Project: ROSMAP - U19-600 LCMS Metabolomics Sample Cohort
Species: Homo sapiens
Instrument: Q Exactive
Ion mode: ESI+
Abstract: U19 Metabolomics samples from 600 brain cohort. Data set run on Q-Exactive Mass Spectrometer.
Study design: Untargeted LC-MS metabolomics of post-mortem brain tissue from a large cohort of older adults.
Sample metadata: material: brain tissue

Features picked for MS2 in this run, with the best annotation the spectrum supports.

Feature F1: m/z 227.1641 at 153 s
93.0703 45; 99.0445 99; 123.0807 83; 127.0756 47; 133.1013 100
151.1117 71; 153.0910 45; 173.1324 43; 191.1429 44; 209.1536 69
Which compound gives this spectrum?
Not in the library, but it fragments like 7-methylidene-10-oxo-4-propan-2-ylundec-5-enoic acid (C=C(C=CC(CCC(=O)O)C(C)C)CCC(C)=O) offset by -26.0157 = -C2H2. So [M+H]+ of C13H22O3. The scaffold is a hypothesis.
Assigned peaks: 93.0703: C7H9+ | 99.0445: C5H7O2+ | 123.0807: C8H11O+ | 127.0756: C7H11O2+ | 133.1013: C10H13+ | 151.1117: C10H15O+ | 153.0910: C9H13O2+ | 173.1324: C13H17+ | 191.1429: C13H19O+ | 209.1536: C13H21O2+

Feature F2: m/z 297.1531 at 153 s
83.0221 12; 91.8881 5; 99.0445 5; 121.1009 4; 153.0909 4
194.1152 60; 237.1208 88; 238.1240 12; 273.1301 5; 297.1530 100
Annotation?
Not annotated.

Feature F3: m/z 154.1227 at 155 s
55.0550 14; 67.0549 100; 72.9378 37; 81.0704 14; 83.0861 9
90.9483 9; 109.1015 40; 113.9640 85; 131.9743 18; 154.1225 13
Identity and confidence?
Composition C9H16NO+; not identified further. Estimated probability 0.99.
Assigned peaks: 55.0550: C4H7+ | 67.0549: C5H7+ | 81.0704: C6H9+ | 83.0861: C6H11+ | 109.1015: C8H13+ | 154.1225: C9H16NO+ (precursor)

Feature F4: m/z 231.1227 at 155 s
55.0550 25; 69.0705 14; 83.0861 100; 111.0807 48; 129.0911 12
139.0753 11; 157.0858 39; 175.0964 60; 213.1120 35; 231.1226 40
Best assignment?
Ion C11H19O5+, likely [M+H]+ of C11H18O5; structure open. Estimated probability 0.89.
Assigned peaks: 55.0550: C4H7+ | 69.0705: C5H9+ | 83.0861: C6H11+ | 111.0807: C7H11O+ | 129.0911: C7H13O2+ | 139.0753: C8H11O2+ | 157.0858: C8H13O3+ | 175.0964: C8H15O4+ | 213.1120: C11H17O4+ | 231.1226: C11H19O5+ (precursor)
Chance of each structure for C11H18O5 [M+H]+: 8-(oxiran-2-ylmethoxy)-8-oxooctanoic acid, O=C(O)CCCCCCC(=O)OCC1CO1 28% | not listed 72%

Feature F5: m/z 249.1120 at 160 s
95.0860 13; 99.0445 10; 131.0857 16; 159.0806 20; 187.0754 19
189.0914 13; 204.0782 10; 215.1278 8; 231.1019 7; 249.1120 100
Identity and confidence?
Composition C14H17O4+; not identified further. Estimated probability 1.00.
Assigned peaks: 95.0860: C7H11+ | 99.0445: C5H7O2+ | 131.0857: C10H11+ | 159.0806: C11H11O+ | 187.0754: C12H11O2+ | 189.0914: C12H13O2+ | 204.0782: C12H12O3+• | 231.1019: C14H15O3+ | 249.1120: C14H17O4+ (precursor)

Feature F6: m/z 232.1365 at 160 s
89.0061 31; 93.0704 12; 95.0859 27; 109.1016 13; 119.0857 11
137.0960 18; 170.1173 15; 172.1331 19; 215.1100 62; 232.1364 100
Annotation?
Tentative composition C11H22NO2S+. Estimated probability 0.78.
Assigned peaks: 89.0061: C3H5OS+ | 93.0704: C7H9+ | 95.0859: C7H11+ | 109.1016: C8H13+ | 119.0857: C9H11+ | 137.0960: C9H13O+ | 170.1173: C9H16NO2+ | 172.1331: C9H18NO2+ | 215.1100: C11H19O2S+ | 232.1364: C11H22NO2S+ (precursor)

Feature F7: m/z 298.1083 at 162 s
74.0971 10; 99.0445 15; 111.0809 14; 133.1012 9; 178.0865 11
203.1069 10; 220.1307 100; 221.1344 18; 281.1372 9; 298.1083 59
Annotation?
Composition C12H21NNaO4S+; not identified further. Another ion of the same compound would help confirm this. Estimated probability 0.96.
Assigned peaks: 74.0971: C4H12N+ | 99.0445: C5H7O2+ | 111.0809: C7H11O+ | 133.1012: C10H13+ | 178.0865: C10H12NO2+ | 220.1307: C11H19NNaO2+ | 298.1083: C12H21NNaO4S+ (precursor)

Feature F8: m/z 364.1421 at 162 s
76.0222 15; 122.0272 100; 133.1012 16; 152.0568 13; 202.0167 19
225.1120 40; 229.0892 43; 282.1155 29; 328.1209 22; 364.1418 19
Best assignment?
Ion C15H26NO7S+, likely [M+H]+ of C15H25NO7S; structure open. Likely class: Carboxylic acids and derivatives. Estimated probability 0.96.
Assigned peaks: 76.0222: C2H6NS+ | 122.0272: C3H8NO2S+ | 133.1012: C10H13+ | 202.0167: C7H8NO4S+ | 225.1120: C12H17O4+ | 229.0892: C11H17O3S+ | 282.1155: C14H20NO3S+ | 364.1418: C15H26NO7S+ (precursor)

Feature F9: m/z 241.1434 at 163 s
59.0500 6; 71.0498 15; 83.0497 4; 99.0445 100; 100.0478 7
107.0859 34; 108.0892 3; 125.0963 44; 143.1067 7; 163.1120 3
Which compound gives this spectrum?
Ion C13H21O4+, likely [M+H]+ of C13H20O4; structure open. Estimated probability 0.86.
Assigned peaks: 59.0500: C3H7O+ | 71.0498: C4H7O+ | 83.0497: C5H7O+ | 99.0445: C5H7O2+ | 107.0859: C8H11+ | 125.0963: C8H13O+ | 143.1067: C8H15O2+
Chance of each structure for C13H20O4 [M+H]+: 6,6-dimethylundecane-2,5,7,10-tetrone, CC(=O)CCC(=O)C(C)(C)C(=O)CCC(C)=O (in silico) 13% | tridecane-2,5,9,12-tetrone, CC(=O)CCC(=O)CCCC(=O)CCC(C)=O 8% | CC12CCC3(OO1)C(C)(C)CCC(=O)C3(C)O2 3% | not listed 76%

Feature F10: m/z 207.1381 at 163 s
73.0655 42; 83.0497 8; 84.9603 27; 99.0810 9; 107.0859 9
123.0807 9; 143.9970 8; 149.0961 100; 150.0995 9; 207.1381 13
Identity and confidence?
Composition C13H19O2+; not identified further. May be an in-source fragment. Estimated probability 0.99.
Assigned peaks: 73.0655: C4H9O+ | 83.0497: C5H7O+ | 99.0810: C6H11O+ | 107.0859: C8H11+ | 123.0807: C8H11O+ | 149.0961: C10H13O+ | 207.1381: C13H19O2+ (precursor)

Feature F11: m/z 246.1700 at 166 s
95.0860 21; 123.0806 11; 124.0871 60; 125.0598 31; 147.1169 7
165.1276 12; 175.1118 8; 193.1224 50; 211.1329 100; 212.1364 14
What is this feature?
Ion C12H24NO4+, likely [M+NH4]+ of C12H20O4; structure open. Estimated probability 0.99.
Assigned peaks: 95.0860: C7H11+ | 123.0806: C8H11O+ | 125.0598: C7H9O2+ | 147.1169: C11H15+ | 165.1276: C11H17O+ | 175.1118: C12H15O+ | 193.1224: C12H17O2+ | 211.1329: C12H19O3+

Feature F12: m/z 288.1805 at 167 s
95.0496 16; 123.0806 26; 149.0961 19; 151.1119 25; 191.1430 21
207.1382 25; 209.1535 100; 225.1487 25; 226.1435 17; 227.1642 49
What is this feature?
Composition C14H26NO5+; not identified further. Estimated probability 0.97.
Assigned peaks: 95.0496: C6H7O+ | 123.0806: C8H11O+ | 149.0961: C10H13O+ | 151.1119: C10H15O+ | 191.1430: C13H19O+ | 207.1382: C13H19O2+ | 209.1535: C13H21O2+ | 225.1487: C13H21O3+ | 226.1435: C12H20NO3+ | 227.1642: C13H23O3+
